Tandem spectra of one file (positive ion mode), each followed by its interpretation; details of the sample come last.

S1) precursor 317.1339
317.1355 999 C13H21N2O7+ precursor
302.1112 50
299.1694 32
299.1275 22
269.1143 29 C12H17N2O5+ loss of CH4O2
259.0931 47 C10H15N2O6+ loss of C3H6O
258.1200 36
253.0832 22 C11H13N2O5+ loss of C2H8O2
245.1131 504 C10H17N2O5+ loss of C3H4O2
230.0898 37
228.1353 28
225.0872 50 C10H13N2O4+ loss of C3H8O3
215.1031 38 C9H15N2O4+ loss of C4H6O3
213.0886 30
211.0723 24 C9H11N2O4+ loss of C4H10O3
209.0925 33 C10H13N2O3+ loss of C3H8O4
204.0992 20
200.1404 27
197.1282 35 C10H17N2O2+ loss of C3H4O5
189.1240 24 C8H17N2O3+ loss of C5H4O4
186.1006 41
185.1292 35 C9H17N2O2+ loss of C4H4O5
183.1129 42 C9H15N2O2+ loss of C4H6O5
182.1301 24
161.0941 25
159.1169 45 C12H15+ loss of CH6N2O7
157.1336 82 C8H17N2O+ loss of C5H4O6
147.0764 125 C5H11N2O3+ loss of C8H10O4
143.1178 100 C7H15N2O+ loss of C6H6O6
133.0608 58 C4H9N2O3+ loss of C9H12O4
130.0499 80 C5H8NO3+ loss of C8H13NO4
129.1024 38 C6H13N2O+ loss of C7H8O6
101.0716 21 C4H9N2O+
86.0970 163 C5H12N+
84.0816 22 C5H10N+
84.0450 41 C4H6NO+
Assignment: C13H21N2O7+; most likely C13H20N2O7 as [M+H]+. No structure assigned. Class: Carboxylic acids and derivatives. Estimated probability 0.95. RT 59 s.

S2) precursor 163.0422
163.0421 908 C6H11O3S+ precursor
145.1009 31
145.0643 31
145.0318 999 C6H9O2S+ loss of H2O
140.0299 54
139.9821 47
135.0807 46
131.0163 46 C5H7O2S+ loss of CH4O
127.0215 57 C6H7OS+ loss of 2 H2O
121.1014 26
121.0650 29
117.0699 58
117.0371 957 C5H9OS+ loss of CH2O2
107.0856 37
107.0497 24
101.0601 26
101.0424 50 C5H9S+ loss of CH2O3
99.0445 580 C5H7O2+ loss of CH4OS
93.0705 31
91.0545 21
89.0426 29
85.0289 21
84.9603 22
83.0496 22
82.0419 57
81.0341 309 C5H5O+ loss of CH6O2S
79.0549 24
Assignment: The ion is C6H11O3S+. Estimated probability 0.98. RT 63 s.
Ranked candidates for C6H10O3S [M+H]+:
- C[S+]([O-])CCC=CC(=O)O (in silico) 14%
- other 86%

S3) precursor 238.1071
238.1069 999 C12H16NO4+ precursor
220.0955 54
192.1014 35
178.0862 979 C10H12NO2+ loss of C2H4O2
171.0654 32
164.0704 173 C9H10NO2+ loss of C3H6O2
160.0750 37
147.0634 28
136.0756 21
132.0807 37
129.0551 27
121.0844 43
120.0810 27
Assignment: C12H16NO4+; most likely C12H15NO4 as [M+H]+. No structure assigned. Estimated probability 0.86. RT 73 s.

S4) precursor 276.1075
223.0967 23
201.1235 21
186.0764 112 C8H12NO4+ loss of C3H6O3
173.1284 166
168.0657 136 C8H10NO3+ loss of C3H8O4
144.0655 189 C6H10NO3+ loss of C5H8O4
143.1181 38
138.0550 999 C7H8NO2+ loss of C4H10O5
127.0388 24
126.0552 164 C6H8NO2+ loss of C5H10O5
109.0287 26
99.0444 20
98.0604 66 C5H8NO+ loss of C6H10O6
97.0287 21
96.0447 48 C5H6NO+ loss of C6H12O6
86.0971 60 C5H12N+ loss of C6H6O7
84.0449 44 C4H6NO+ loss of C7H12O6
Assignment: The ion is C11H18NO7+. Estimated probability 1.00. RT 76 s.

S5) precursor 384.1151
384.1153 166 C14H18N5O8+ precursor
252.0727 999 C9H10N5O4+ (*n1cnc2c(NC(CC(=O)O)C(=O)O)ncnc21)
234.0619 97
206.0675 54 C8H8N5O2+ loss of C6H10O6
192.0517 52 C7H6N5O2+ loss of C7H12O6
188.0569 39 C8H6N5O+ loss of C6H12O7
162.0774 103 C7H8N5+
136.0619 66 C5H6N5+ protonated adenine
Assignment: Neutral formula C14H17N5O8 ([M+H]+); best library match S-N6-succinyladenosine, SMILES C(C(=O)O)C(Nc1ncnc2c1ncn2C1OC(CO)C(O)C1O)C(=O)O. RT 117 s.

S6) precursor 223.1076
223.1091 103 C11H15N2O3+ precursor
208.0843 31
205.1210 71
177.1264 61
177.1028 154 C10H13N2O+ loss of CH2O2
167.0710 38
166.0863 490 C9H12NO2+ loss of C2H3NO
165.0910 37
163.1116 83
163.0870 49 C9H11N2O+ loss of C2H4O2
163.0751 32
159.1168 46
159.0804 26
149.0960 50 C10H13O+ loss of CH2N2O2
149.0712 43 C8H9N2O+ loss of C3H6O2
149.0598 40
145.1013 45
139.0752 29
135.1172 26
135.0807 48
123.0808 42
121.1015 43
121.0654 29
120.0811 999 C8H10N+ loss of C3H5NO3
119.0859 29
117.0549 56 C5H9O3+ loss of C6H6N2
109.0651 30
107.0860 53 C8H11+ loss of C3H4N2O3
105.0703 27
99.0445 153 C5H7O2+ loss of C6H8N2O
95.0860 43 C7H11+ loss of C4H4N2O3
95.0495 30
93.0704 48 C7H9+ loss of C4H6N2O3
89.0604 29
85.0290 42 C4H5O2+ loss of C7H10N2O
81.0705 28
Assignment: The ion is C11H15N2O3+. Estimated probability 1.00. RT 135 s.

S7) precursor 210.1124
210.1123 789 C11H16NO3+ precursor
192.1016 443 C11H14NO2+ loss of H2O
192.0647 86
182.1173 22
182.0811 23
178.0859 34
174.0912 58 C11H12NO+ loss of 2 H2O
165.0902 22
164.1066 185 C10H14NO+ loss of CH2O2
164.0696 42
150.0909 92 C9H12NO+ loss of C2H4O2
148.0753 22
147.0800 24
136.0756 36
134.0895 25
122.0600 39
119.0857 27
118.0322 23
115.0752 24
112.0760 97 C6H10NO+ loss of C5H6O2
110.0603 38
109.0648 20
104.0789 100
103.0757 85 C5H11O2+ loss of C6H5NO
99.0445 125 C5H7O2+ loss of C6H9NO
97.0654 60 C6H9O+ loss of C5H7NO2
96.0449 999 C5H6NO+ loss of C6H10O2
95.0497 164 C6H7O+ loss of C5H9NO2
91.0546 22
90.0636 41
89.0606 52
87.0447 233 C4H7O2+ loss of C7H9NO
Assignment: The ion is C11H16NO3+. Estimated probability 1.00. RT 164 s.

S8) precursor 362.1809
344.1711 190 C16H26NO7+ loss of H2O
344.1169 53
327.1422 42
327.1064 118
309.1344 71 C16H21O6+ loss of 2 H2O + NH3
309.0966 112
299.1105 33
291.1224 79 C16H19O5+ loss of H9NO3
291.0866 52
281.1026 64 C14H17O6+ loss of C2H11NO2
263.1276 49 C15H19O4+ loss of CH9NO4
263.0916 52 C14H15O5+ loss of C2H13NO3
251.1429 35
235.0965 52 C13H15O4+ loss of C3H13NO4
231.0982 38
217.0846 38
203.1035 41
203.0711 37
193.0863 37
191.1067 35
190.1073 112 C8H16NO4+ loss of C8H12O4
172.0968 792 C8H14NO3+ loss of C8H14O5
155.0703 136 C8H11O3+
154.0862 999 C8H12NO2+
144.1019 62 C7H14NO2+
137.0599 68 C8H9O2+
126.0917 51 C7H12NO+
126.0554 145 C6H8NO2+
121.0646 34
113.0602 64 C6H9O2+
109.0652 49 C7H9O+
98.0605 105 C5H8NO+
95.0495 39
91.0550 40 C7H7+
87.0446 62 C4H7O2+
86.0971 108 C5H12N+
Assignment: The ion is C16H28NO8+. Estimated probability 0.99. RT 175 s.

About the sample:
Source given for the study: environmental samples
Mass spectrometer: Q Exactive
Sample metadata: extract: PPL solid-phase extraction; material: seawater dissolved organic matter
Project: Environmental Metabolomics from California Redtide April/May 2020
